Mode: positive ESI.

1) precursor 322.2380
81.0702 ... 0.02 C6H9+ / 85.0649 ... 0.01 / 91.0544 ... 0.02 C7H7+ / 93.0702 ... 0.02 C7H9+ / 95.0856 ... 0.02 C7H11+ / 105.0700 ... 0.02 C8H9+ / 107.0855 ... 0.02 C8H11+ / 109.0651 ... 0.02 C7H9O+ / 119.0857 ... 0.02 C9H11+ / 121.1013 ... 0.02 C9H13+ / 131.0854 ... 0.01 / 133.1012 ... 0.01 / 137.0600 ... 0.05 C8H9O2+ / 157.1012 ... 0.02 C12H13+ / 160.1204 ... 0.01 / 165.1276 ... 0.02 C11H17O+ / 166.1311 ... 0.02 / 169.1014 ... 0.01 C13H13+ / 171.1168 ... 0.04 C13H15+ / 185.1329 ... 0.08 / 199.1125 ... 0.03 / 207.1381 ... 0.01 / 213.1277 ... 0.09 / 217.1223 ... 0.01 / 231.1384 ... 0.20 / 241.1230 ... 0.01 / 245.1541 ... 0.33 C16H21O2+ loss of C3H11NO / 262.2250 ... 0.02 / 273.1490 ... 0.11 / 277.2167 ... 0.02 C18H29O2+ loss of CH3NO / 290.1825 ... 0.01 / 290.2192 ... 0.10 / 304.2298 ... 0.02 / 305.1761 ... 0.03 / 305.2113 ... 0.36 C19H29O3+ loss of NH3 / 322.2385 ... 1.00 C19H32NO3+ precursor
Result: Composition C19H32NO3+; not identified further. Retention 610 s.

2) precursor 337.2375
81.0701 ... 0.19 C6H9+ / 85.0650 ... 0.11 C5H9O+ / 93.0700 ... 0.28 C7H9+ / 95.0856 ... 0.31 C7H11+ / 99.0442 ... 0.12 C5H7O2+ / 101.0598 ... 0.15 C5H9O2+ / 105.0701 ... 0.17 C8H9+ / 107.0857 ... 0.23 C8H11+ / 109.1014 ... 0.14 C8H13+ / 111.0806 ... 0.14 C7H11O+ / 119.0857 ... 0.25 C9H11+ / 121.1013 ... 1.00 C9H13+ / 133.1013 ... 0.24 C10H13+ / 135.1170 ... 0.22 C10H15+ / 139.0757 ... 0.16 C8H11O2+ / 145.1014 ... 0.15 C11H13+ / 147.1170 ... 0.16 C11H15+ / 157.1015 ... 0.11 C12H13+ / 159.1169 ... 0.21 C12H15+ / 161.1326 ... 0.11 C12H17+ / 165.0914 ... 0.10 C10H13O2+ / 167.1071 ... 0.11 C10H15O2+ / 171.1172 ... 0.13 C13H15+ / 173.1330 ... 0.15 C13H17+ / 175.1123 ... 0.15 C12H15O+ / 175.1485 ... 0.48 C13H19+ / 183.1021 ... 0.35 C10H15O3+ / 185.1324 ... 0.14 C14H17+ / 193.1224 ... 0.13 C12H17O2+ / 217.1225 ... 0.10 / 245.1544 ... 0.16 / 301.2164 ... 0.20 C20H29O2+ loss of 2 H2O / 305.1750 ... 0.16 / 305.2115 ... 0.19 C19H29O3+ loss of CH4O / 319.2278 ... 0.19 C20H31O3+ loss of H2O / 337.2369 ... 0.16 C20H33O4+ precursor
Result: Composition C20H33O4+; not identified further. Retention 600 s.

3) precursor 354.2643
79.0544 ... 0.21 C6H7+ / 81.0701 ... 0.57 C6H9+ / 83.0494 ... 0.68 C5H7O+ / 85.0650 ... 0.44 C5H9O+ / 91.0543 ... 0.36 C7H7+ / 93.0700 ... 1.00 C7H9+ / 95.0494 ... 0.14 C6H7O+ / 95.0856 ... 0.53 C7H11+ / 97.0649 ... 0.13 C6H9O+ / 101.0598 ... 0.44 C5H9O2+ / 105.0700 ... 0.82 C8H9+ / 107.0856 ... 0.72 C8H11+ / 109.1013 ... 0.35 C8H13+ / 111.0805 ... 0.14 C7H11O+ / 113.0961 ... 0.16 C7H13O+ / 119.0857 ... 0.85 C9H11+ / 121.1013 ... 0.53 C9H13+ / 131.0856 ... 0.32 C10H11+ / 133.1013 ... 0.50 C10H13+ / 135.1170 ... 0.26 C10H15+ / 143.0859 ... 0.13 C11H11+ / 145.1014 ... 0.58 C11H13+ / 147.1170 ... 0.37 C11H15+ / 149.1326 ... 0.13 C11H17+ / 157.1015 ... 0.20 C12H13+ / 159.1170 ... 0.60 C12H15+ / 161.1327 ... 0.94 C12H17+ / 171.1170 ... 0.13 C13H15+ / 173.1327 ... 0.19 C13H17+ / 175.1482 ... 0.18 C13H19+ / 179.1433 ... 0.12 C12H19O+ / 185.1327 ... 0.21 C14H17+ / 187.1483 ... 0.16 C14H19+ / 227.1797 ... 0.24 C17H23+ / 285.2213 ... 0.13 / 302.2486 ... 0.12
Result: Composition C20H36NO4+; not identified further. Retention 609 s.

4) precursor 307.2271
79.0545 ... 0.06 C6H7+ / 81.0701 ... 0.06 C6H9+ / 91.0543 ... 0.04 / 93.0699 ... 0.07 C7H9+ / 95.0856 ... 0.07 C7H11+ / 97.1013 ... 0.04 C7H13+ / 105.0700 ... 0.09 C8H9+ / 107.0856 ... 0.11 C8H11+ / 109.0650 ... 0.04 C7H9O+ / 119.0857 ... 0.09 C9H11+ / 121.0649 ... 0.11 C8H9O+ / 121.1013 ... 0.06 C9H13+ / 131.0856 ... 0.05 C10H11+ / 133.1013 ... 0.06 C10H13+ / 135.0806 ... 0.08 C9H11O+ / 135.1169 ... 0.04 / 145.1013 ... 0.06 C11H13+ / 147.1169 ... 0.06 C11H15+ / 151.1119 ... 0.08 C10H15O+ / 159.1170 ... 0.06 C12H15+ / 161.1326 ... 0.08 C12H17+ / 163.1120 ... 0.12 C11H15O+ / 165.1275 ... 0.08 C11H17O+ / 173.1327 ... 0.06 C13H17+ / 175.1485 ... 0.04 / 177.1276 ... 0.24 C12H17O+ / 187.1118 ... 0.04 / 187.1482 ... 0.06 C14H19+ / 191.1431 ... 0.04 / 243.2108 ... 0.04 C18H27+ loss of CH2O2 + H2O / 247.1332 ... 0.04 / 247.1696 ... 0.05 C16H23O2+ loss of C3H8O / 261.2216 ... 0.26 C18H29O+ loss of CH2O2 / 271.2058 ... 0.06 C19H27O+ loss of 2 H2O / 289.2164 ... 1.00 C19H29O2+ loss of H2O / 307.2271 ... 0.05 C19H31O3+ precursor
Result: Composition C19H31O3+; not identified further. Retention 580 s.

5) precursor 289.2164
79.0544 ... 0.13 C6H7+ / 81.0701 ... 0.18 C6H9+ / 91.0543 ... 0.12 C7H7+ / 93.0701 ... 0.18 C7H9+ / 95.0856 ... 0.16 C7H11+ / 105.0701 ... 0.23 C8H9+ / 107.0856 ... 0.27 C8H11+ / 119.0857 ... 0.30 C9H11+ / 121.0649 ... 0.26 C8H9O+ / 121.1012 ... 0.15 C9H13+ / 131.0856 ... 0.16 C10H11+ / 133.1012 ... 0.24 C10H13+ / 135.0806 ... 0.13 C9H11O+ / 145.1015 ... 0.20 C11H13+ / 147.1171 ... 0.12 C11H15+ / 157.1013 ... 0.12 C12H13+ / 159.1171 ... 0.18 C12H15+ / 161.1327 ... 0.22 C12H17+ / 163.1120 ... 0.21 C11H15O+ / 169.1013 ... 0.16 / 173.0963 ... 0.13 C12H13O+ / 173.1327 ... 0.17 C13H17+ / 177.1276 ... 0.39 C12H17O+ / 183.1169 ... 0.20 / 187.1120 ... 0.19 C13H15O+ / 187.1485 ... 0.12 C14H19+ / 201.1271 ... 0.16 C14H17O+ loss of C5H12O / 211.1125 ... 0.16 / 215.1071 ... 0.20 / 215.1429 ... 0.12 C15H19O+ loss of C4H10O / 229.1228 ... 0.39 / 229.1583 ... 0.12 C16H21O+ loss of C3H8O / 257.1176 ... 0.23 / 261.2216 ... 0.40 C18H29O+ loss of CO / 271.1695 ... 0.16 / 289.2168 ... 1.00 C19H29O2+ precursor
Result: Composition C19H29O2+; not identified further. Retention 580 s.

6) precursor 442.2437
121.1012 ... 0.22 C9H13+ / 185.1330 ... 0.21 C14H17+ / 191.1069 ... 0.22 C12H15O2+ / 199.1482 ... 0.23 C15H19+ / 213.1279 ... 0.43 C15H17O+ / 227.1084 ... 0.26 / 227.1430 ... 0.38 C16H19O+ / 231.1376 ... 0.27 C15H19O2+ / 241.1230 ... 0.53 C16H17O2+ / 245.1172 ... 0.21 / 245.1540 ... 0.30 C16H21O2+ / 255.1386 ... 0.68 / 259.1323 ... 0.35 / 269.1174 ... 0.22 / 269.1536 ... 0.24 / 273.1487 ... 0.55 / 283.1328 ... 0.49 / 287.1287 ... 0.21 / 287.1643 ... 0.47 / 297.1492 ... 0.24 C19H21O3+ / 301.1435 ... 0.76 / 305.1748 ... 0.25 C18H25O4+ / 311.1271 ... 0.27 / 315.1589 ... 1.00 C19H23O4+ / 319.1548 ... 0.34 / 329.1389 ... 0.38 C19H21O5+ / 333.1700 ... 0.78 C19H25O5+ / 343.1543 ... 0.57 C20H23O5+ loss of C2H13NO3 / 347.1866 ... 0.53 C20H27O5+ loss of C2H9NO3 / 361.1648 ... 0.76 C20H25O6+ loss of C2H11NO2 / 365.1964 ... 0.33 C20H29O6+ loss of C2H7NO2 / 375.1807 ... 0.52 C21H27O6+ loss of CH9NO2 / 393.1923 ... 0.99 C21H29O7+ loss of CH7NO / 401.1959 ... 0.22 / 407.2068 ... 0.27 C22H31O7+ loss of H2O + NH3 / 425.2202 ... 0.26
Result: Ion C22H36NO8+, likely [M+NH4]+ of C22H32O8; structure open. Retention 582 s.

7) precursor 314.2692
95.0856 ... 0.02 / 99.0806 ... 0.08 C6H11O+ / 100.0839 ... 0.03 / 121.1014 ... 0.06 C9H13+ / 128.1436 ... 0.16 C8H18N+ / 130.1593 ... 0.64 C8H20N+ / 197.1539 ... 0.04 / 198.1572 ... 0.07 / 268.2639 ... 0.20 C17H34NO+ loss of CH2O2 / 278.2202 ... 0.03 / 296.2592 ... 1.00 C18H34NO2+ loss of H2O / 314.2694 ... 0.19 C18H36NO3+ precursor
Result: Ion C18H36NO3+, likely [M+H]+ of C18H35NO3; structure open. Retention 605 s.
Chance of each structure for C18H35NO3 [M+H]+: CCCCN(CCCC)C(=O)CCCCCCCCC(=O)O (in silico): 16%; 10-(octylamino)-10-oxodecanoic acid, CCCCCCCCNC(=O)CCCCCCCCC(=O)O: 11%; not listed: 73%

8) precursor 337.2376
81.0701 ... 0.23 C6H9+ / 93.0700 ... 0.36 C7H9+ / 95.0856 ... 0.33 C7H11+ / 99.0442 ... 0.17 C5H7O2+ / 101.0598 ... 0.25 C5H9O2+ / 105.0700 ... 0.23 C8H9+ / 107.0856 ... 0.27 C8H11+ / 109.1013 ... 0.17 C8H13+ / 111.0806 ... 0.21 C7H11O+ / 119.0856 ... 0.37 C9H11+ / 121.1013 ... 1.00 C9H13+ / 131.0858 ... 0.13 C10H11+ / 133.1013 ... 0.31 C10H13+ / 135.1168 ... 0.22 C10H15+ / 139.0754 ... 0.21 C8H11O2+ / 145.1012 ... 0.21 C11H13+ / 147.1169 ... 0.19 C11H15+ / 151.1119 ... 0.13 C10H15O+ / 157.1011 ... 0.20 C12H13+ / 159.1170 ... 0.28 C12H15+ / 165.0909 ... 0.14 C10H13O2+ / 171.1171 ... 0.15 C13H15+ / 173.1328 ... 0.24 C13H17+ / 175.1123 ... 0.19 C12H15O+ / 175.1483 ... 0.68 C13H19+ / 183.1019 ... 0.32 C10H15O3+ / 199.1122 ... 0.15 / 203.1070 ... 0.15 / 217.1229 ... 0.21 / 231.1384 ... 0.21 / 245.1174 ... 0.26 / 245.1539 ... 0.16 / 259.1337 ... 0.17 / 277.1445 ... 0.18 / 301.2164 ... 0.20 C20H29O2+ loss of 2 H2O / 305.1750 ... 0.15
Result: Composition C20H33O4+; not identified further. Retention 578 s.

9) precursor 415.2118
91.0543 ... 0.05 C7H7+ / 93.0701 ... 0.03 / 95.0857 ... 0.04 / 99.0441 ... 0.03 / 105.0702 ... 0.04 / 107.0858 ... 0.04 C8H11+ / 109.0651 ... 0.04 / 109.1013 ... 0.02 / 119.0857 ... 1.00 C9H11+ / 121.1012 ... 0.05 C9H13+ / 123.0804 ... 0.03 / 131.0857 ... 0.02 / 133.1015 ... 0.06 C10H13+ / 135.0808 ... 0.06 C9H11O+ / 145.1018 ... 0.04 / 149.0961 ... 0.03 / 157.1014 ... 0.05 C12H13+ / 159.0810 ... 0.03 / 159.1173 ... 0.03 / 171.1173 ... 0.04 / 173.0963 ... 0.03 / 173.1328 ... 0.08 C13H17+ / 175.1117 ... 0.04 / 183.1170 ... 0.02 / 185.0963 ... 0.02 / 197.1324 ... 0.05 C15H17+ / 199.1125 ... 0.02 / 215.1438 ... 0.05 C15H19O+ / 231.1385 ... 0.03 / 233.1540 ... 0.05 C15H21O2+ / 295.1327 ... 0.03 / 323.1643 ... 0.03 / 337.1819 ... 0.03 / 355.1900 ... 0.04 / 383.1865 ... 0.04 C23H27O5+ loss of CH4O / 415.2120 ... 0.23 C24H31O6+ precursor
Result: Composition C24H31O6+; not identified further. Retention 585 s.

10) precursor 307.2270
81.0701 ... 0.18 C6H9+ / 93.0700 ... 0.16 C7H9+ / 95.0856 ... 0.16 C7H11+ / 97.0649 ... 0.16 C6H9O+ / 105.0701 ... 0.11 C8H9+ / 107.0857 ... 0.16 C8H11+ / 109.0650 ... 0.40 C7H9O+ / 109.1013 ... 0.09 C8H13+ / 119.0857 ... 0.14 C9H11+ / 121.0649 ... 0.06 C8H9O+ / 121.1013 ... 0.14 C9H13+ / 123.0807 ... 0.07 C8H11O+ / 131.0858 ... 0.08 C10H11+ / 133.1013 ... 0.09 C10H13+ / 135.1171 ... 0.07 C10H15+ / 145.1014 ... 0.12 C11H13+ / 147.1171 ... 0.10 C11H15+ / 149.0962 ... 0.08 C10H13O+ / 159.1172 ... 0.10 C12H15+ / 161.1327 ... 0.06 C12H17+ / 163.1120 ... 0.09 C11H15O+ / 165.1277 ... 0.50 / 173.1326 ... 0.10 C13H17+ / 187.1123 ... 0.07 / 187.1484 ... 0.09 C14H19+ / 191.1434 ... 0.08 C13H19O+ / 215.1432 ... 0.06 / 229.1594 ... 0.08 / 247.1321 ... 0.06 / 247.1699 ... 0.08 C16H23O2+ loss of C3H8O / 251.1645 ... 0.21 / 257.1545 ... 0.06 / 261.2216 ... 0.44 C18H29O+ loss of CH2O2 / 275.1642 ... 0.10 / 289.2164 ... 0.63 C19H29O2+ loss of H2O / 307.2266 ... 1.00 C19H31O3+ precursor
Result: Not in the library, but it fragments like 8-[3-oxo-2-[(E)-pent-2-enyl]cyclopenten-1-yl]octanoic acid (CCC=CCC1=C(CCCCCCCC(=O)O)CCC1=O) offset by +14.0157 = +CH2. Ion C19H31O3+, neutral C19H30O3. The scaffold is a hypothesis. Retention 604 s.

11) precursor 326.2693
79.0545 ... 0.02 / 81.0702 ... 0.06 C6H9+ / 83.0852 ... 0.02 / 93.0701 ... 0.06 C7H9+ / 95.0857 ... 0.07 C7H11+ / 97.1012 ... 0.02 / 99.0806 ... 0.07 C6H11O+ / 105.0703 ... 0.03 / 107.0858 ... 0.06 C8H11+ / 109.0651 ... 0.06 C7H9O+ / 109.1014 ... 0.05 C8H13+ / 119.0856 ... 0.05 C9H11+ / 121.1015 ... 0.04 / 123.0803 ... 0.02 / 133.1011 ... 0.04 C10H13+ / 135.1169 ... 0.04 / 137.0961 ... 0.02 / 147.1171 ... 0.03 / 149.1330 ... 0.02 / 151.1123 ... 0.02 / 161.1324 ... 0.03 / 165.1277 ... 0.13 C11H17O+ / 171.1165 ... 0.02 / 175.1483 ... 0.06 C13H19+ / 179.1427 ... 0.02 / 193.1587 ... 0.07 C13H21O+ / 235.1698 ... 0.06 / 249.1497 ... 0.04 / 277.1440 ... 0.03 / 291.2323 ... 1.00 C19H31O2+ loss of H2O + NH3 / 308.2590 ... 0.74 C19H34NO2+ loss of H2O / 309.2428 ... 0.22 C19H33O3+ loss of NH3
Result: Composition C19H36NO3+; not identified further. Retention 591 s.

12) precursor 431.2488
91.0543 ... 0.20 C7H7+ / 93.0700 ... 0.01 / 95.0858 ... 0.01 / 105.0699 ... 0.01 / 107.0854 ... 0.01 / 117.0700 ... 0.01 / 119.0859 ... 0.01 / 121.1014 ... 0.01 / 131.0857 ... 0.01 / 132.0813 ... 0.01 / 144.0809 ... 0.05 C10H10N+ / 166.0778 ... 0.01 / 173.0961 ... 0.01 / 181.1011 ... 0.03 C14H13+ / 185.0963 ... 0.01 / 194.0968 ... 0.01 C14H12N+ / 222.1277 ... 0.01 C16H16N+ / 234.1290 ... 0.01 / 249.1390 ... 0.10 C17H17N2+ / 279.1372 ... 0.01 / 293.1545 ... 0.01 / 314.1899 ... 0.01 / 339.1532 ... 0.01 / 339.1958 ... 0.01 / 353.1762 ... 0.01 / 371.1861 ... 0.01 / 399.1785 ... 0.01 / 431.2495 ... 1.00 C31H31N2+ precursor
Result: Composition C31H31N2+; not identified further. Retention 590 s.

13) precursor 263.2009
79.0545 ... 0.06 C6H7+ / 81.0701 ... 0.19 C6H9+ / 85.0650 ... 0.15 C5H9O+ / 91.0544 ... 0.13 C7H7+ / 93.0700 ... 0.39 C7H9+ / 95.0857 ... 0.57 C7H11+ / 105.0701 ... 0.39 C8H9+ / 107.0856 ... 0.17 C8H11+ / 109.0650 ... 0.08 C7H9O+ / 109.1013 ... 0.13 C8H13+ / 111.0806 ... 0.05 C7H11O+ / 113.0962 ... 1.00 C7H13O+ / 119.0857 ... 0.35 C9H11+ / 121.1013 ... 0.25 C9H13+ / 130.1593 ... 0.55 / 131.0857 ... 0.27 C10H11+ / 133.1013 ... 0.15 C10H13+ / 135.1170 ... 0.08 C10H15+ / 137.0963 ... 0.13 C9H13O+ / 143.0857 ... 0.08 C11H11+ / 145.1014 ... 0.56 C11H13+ / 147.1170 ... 0.45 C11H15+ / 156.1384 ... 0.06 / 157.1014 ... 0.12 / 159.1171 ... 0.15 C12H15+ / 161.1328 ... 0.20 C12H17+ / 171.1170 ... 0.24 / 175.1483 ... 0.06 C13H19+ loss of C4H8O2 / 185.1329 ... 0.12 C14H17+ loss of C3H10O2 / 187.1484 ... 0.95 C14H19+ loss of C3H8O2 / 189.1277 ... 0.07 C13H17O+ loss of C4H10O / 203.1435 ... 0.09 C14H19O+ loss of C3H8O / 205.1591 ... 0.11 C14H21O+ loss of C3H6O / 227.1799 ... 0.13 C17H23+ loss of 2 H2O / 231.1382 ... 0.12 / 245.1905 ... 0.11 C17H25O+ loss of H2O
Result: Composition C17H27O2+; not identified further. Retention 603 s.

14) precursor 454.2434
89.0598 ... 0.25 C4H9O2+ / 93.0698 ... 0.21 C7H9+ / 119.0861 ... 0.23 C9H11+ / 121.1013 ... 0.21 C9H13+ / 133.1017 ... 0.23 C10H13+ / 157.1016 ... 0.26 C12H13+ / 225.1283 ... 0.26 C16H17O+ / 229.1228 ... 0.25 C15H17O2+ / 239.1452 ... 0.28 / 243.1391 ... 0.34 C16H19O2+ / 245.1175 ... 0.20 C15H17O3+ / 253.1237 ... 0.35 / 257.1537 ... 0.29 C17H21O2+ / 267.1389 ... 0.45 / 271.1333 ... 0.46 / 281.1537 ... 0.21 / 285.1489 ... 0.47 / 295.1336 ... 0.34 / 299.1286 ... 0.21 / 299.1647 ... 0.58 / 303.1595 ... 0.23 C18H23O4+ / 309.1478 ... 0.21 / 313.1441 ... 0.54 / 317.1749 ... 0.29 C19H25O4+ / 327.1595 ... 0.63 C20H23O4+ / 331.1546 ... 0.28 / 345.1702 ... 0.69 C20H25O5+ / 355.1539 ... 0.34 C21H23O5+ loss of C2H13NO3 / 359.1851 ... 0.64 C21H27O5+ loss of C2H9NO3 / 363.1826 ... 0.31 C23H25NO3+• / 373.1646 ... 0.59 C21H25O6+ loss of C2H11NO2 / 377.1593 ... 0.24 C20H25O7+ loss of C3H11NO / 377.2008 ... 0.45 / 387.1782 ... 0.56 / 405.1919 ... 1.00 C22H29O7+ loss of CH7NO / 437.2165 ... 0.33 C23H33O8+ loss of NH3
Result: Composition C23H36NO8+; not identified further. Retention 578 s.

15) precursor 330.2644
81.0701 ... 0.13 C6H9+ / 83.0857 ... 0.06 C6H11+ / 91.0543 ... 0.04 C7H7+ / 93.0701 ... 0.05 C7H9+ / 95.0856 ... 0.15 C7H11+ / 97.1014 ... 0.04 / 99.0806 ... 1.00 C6H11O+ / 105.0699 ... 0.05 C8H9+ / 107.0858 ... 0.04 C8H11+ / 109.1013 ... 0.08 C8H13+ / 119.0857 ... 0.05 C9H11+ / 121.1013 ... 0.10 C9H13+ / 123.1171 ... 0.05 C9H15+ / 133.1015 ... 0.06 C10H13+ / 135.1171 ... 0.08 C10H15+ / 147.1173 ... 0.05 C11H15+ / 151.1123 ... 0.05 C10H15O+ / 161.1330 ... 0.09 C12H17+ / 165.1278 ... 0.04 / 179.1429 ... 0.04 C12H19O+ / 193.1014 ... 0.04 / 197.1538 ... 0.25 C12H21O2+ / 215.1646 ... 0.12 C12H23O3+ / 221.0967 ... 0.08 / 239.1648 ... 0.12 / 245.2277 ... 0.06 / 253.1230 ... 0.11 / 253.1593 ... 0.04 / 263.2367 ... 0.05 / 270.1549 ... 0.04 / 271.2266 ... 0.06 C16H31O3+ loss of C2H5NO / 277.2168 ... 0.40 C18H29O2+ loss of 2 H2O + NH3 / 280.2631 ... 0.05 / 281.1179 ... 0.12 / 295.2273 ... 0.25 C18H31O3+ loss of H2O + NH3 / 298.1485 ... 0.06
Result: Ion C18H36NO4+, likely [M+NH4]+ of C18H32O4; structure open. Retention 607 s.

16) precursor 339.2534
79.0544 ... 0.04 C6H7+ / 81.0700 ... 0.12 C6H9+ / 93.0699 ... 0.08 C7H9+ / 95.0855 ... 0.13 C7H11+ / 97.0648 ... 0.05 C6H9O+ / 99.0804 ... 0.11 C6H11O+ / 105.0699 ... 0.08 C8H9+ / 107.0855 ... 0.10 C8H11+ / 109.0648 ... 0.23 C7H9O+ / 109.1011 ... 0.06 C8H13+ / 119.0855 ... 0.09 C9H11+ / 121.0648 ... 0.05 C8H9O+ / 121.1011 ... 0.07 C9H13+ / 123.0804 ... 0.04 C8H11O+ / 131.0855 ... 0.04 C10H11+ / 133.1012 ... 0.06 C10H13+ / 135.0804 ... 0.06 C9H11O+ / 137.0961 ... 0.04 C9H13O+ / 139.1117 ... 0.05 C9H15O+ / 145.1012 ... 0.05 C11H13+ / 147.1168 ... 0.06 C11H15+ / 159.1169 ... 0.04 / 161.1325 ... 0.06 C12H17+ / 163.1117 ... 0.08 C11H15O+ / 165.1274 ... 0.42 C11H17O+ / 173.1324 ... 0.06 C13H17+ / 177.1273 ... 0.09 C12H17O+ / 181.1586 ... 0.10 C12H21O+ / 191.1429 ... 0.06 C13H19O+ / 261.2213 ... 0.22 C18H29O+ loss of C2H6O3 / 265.1798 ... 0.07 C16H25O3+ loss of C4H10O / 271.2056 ... 0.06 C19H27O+ loss of CH8O3 / 279.2315 ... 0.04 / 289.2162 ... 0.91 C19H29O2+ loss of CH6O2 / 307.2267 ... 0.13 C19H31O3+ loss of CH4O / 321.2424 ... 1.00 C20H33O3+ loss of H2O
Result: Ion C20H35O4+, likely [M+H]+ of C20H34O4; structure open. Retention 603 s.

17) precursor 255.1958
79.0545 ... 0.11 / 81.0702 ... 0.68 C6H9+ / 83.0857 ... 0.17 C6H11+ / 85.0650 ... 0.05 / 93.0700 ... 0.30 C7H9+ / 95.0857 ... 1.00 C7H11+ / 97.0649 ... 0.06 / 97.1013 ... 0.11 C7H13+ / 99.0804 ... 0.07 C6H11O+ / 107.0857 ... 0.44 C8H11+ / 109.1014 ... 0.23 C8H13+ / 111.0805 ... 0.06 / 113.0964 ... 0.05 C7H13O+ / 119.0856 ... 0.06 / 121.1014 ... 0.97 C9H13+ / 123.0808 ... 0.05 C8H11O+ / 123.1171 ... 0.08 C9H15+ / 125.0961 ... 0.05 C8H13O+ / 135.1170 ... 0.30 C10H15+ / 137.0964 ... 0.05 C9H13O+ / 137.1327 ... 0.08 C10H17+ / 139.1118 ... 0.10 C9H15O+ / 149.1326 ... 0.11 C11H17+ / 163.1121 ... 0.07 / 167.0860 ... 0.06 / 177.1641 ... 0.83 C13H21+ loss of C2H6O3 / 181.1227 ... 0.05 C11H17O2+ loss of C4H10O / 195.1172 ... 0.19 / 195.1382 ... 0.16 C12H19O2+ loss of C3H8O / 209.1337 ... 0.09 / 213.1274 ... 0.06 / 223.1692 ... 0.05 / 227.1435 ... 0.08 / 237.1485 ... 0.05 / 237.1858 ... 0.11 C15H25O2+ loss of H2O / 255.1935 ... 0.13 C15H27O3+ precursor
Result: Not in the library, but it fragments like delta-Tridecalactone (CCCCCCCCC1CCCC(=O)O1) offset by +42.0106 = +C2H2O. Likely C15H26O3, observed as [M+H]+. Treat the relationship as a lead only. Retention 611 s.

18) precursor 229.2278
81.0701 ... 0.05 C6H9+ / 85.0649 ... 0.02 / 95.0856 ... 0.13 C7H11+ / 97.1013 ... 0.03 / 107.0856 ... 0.04 / 109.1014 ... 0.05 C8H13+ / 119.0858 ... 0.03 / 130.1592 ... 1.00 C8H20N+ loss of C5H9NO / 133.1013 ... 0.03 / 151.1484 ... 0.05 C11H19+ loss of C2H10N2O / 156.1385 ... 0.08 C9H18NO+ loss of C4H11N / 161.1327 ... 0.10 / 169.1009 ... 0.02 / 179.1434 ... 0.03 / 215.1646 ... 0.13 / 229.2278 ... 0.20 C13H29N2O+ precursor
Result: Ion C13H29N2O+, likely [M+H]+ of C13H28N2O; structure open. Retention 599 s.
Chance of each structure for C13H28N2O [M+H]+: 1,1,3-tributylurea, CCCCNC(=O)N(CCCC)CCCC: 21%; not listed: 79%

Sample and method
Source given for the study: environmental samples
MS platform: Q Exactive
Material: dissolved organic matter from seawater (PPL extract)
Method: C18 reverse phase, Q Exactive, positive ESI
Extract: solid phase extraction (PPL), methanol
Setting: Station M
Data set: Lab ETNP 2017 and 2018
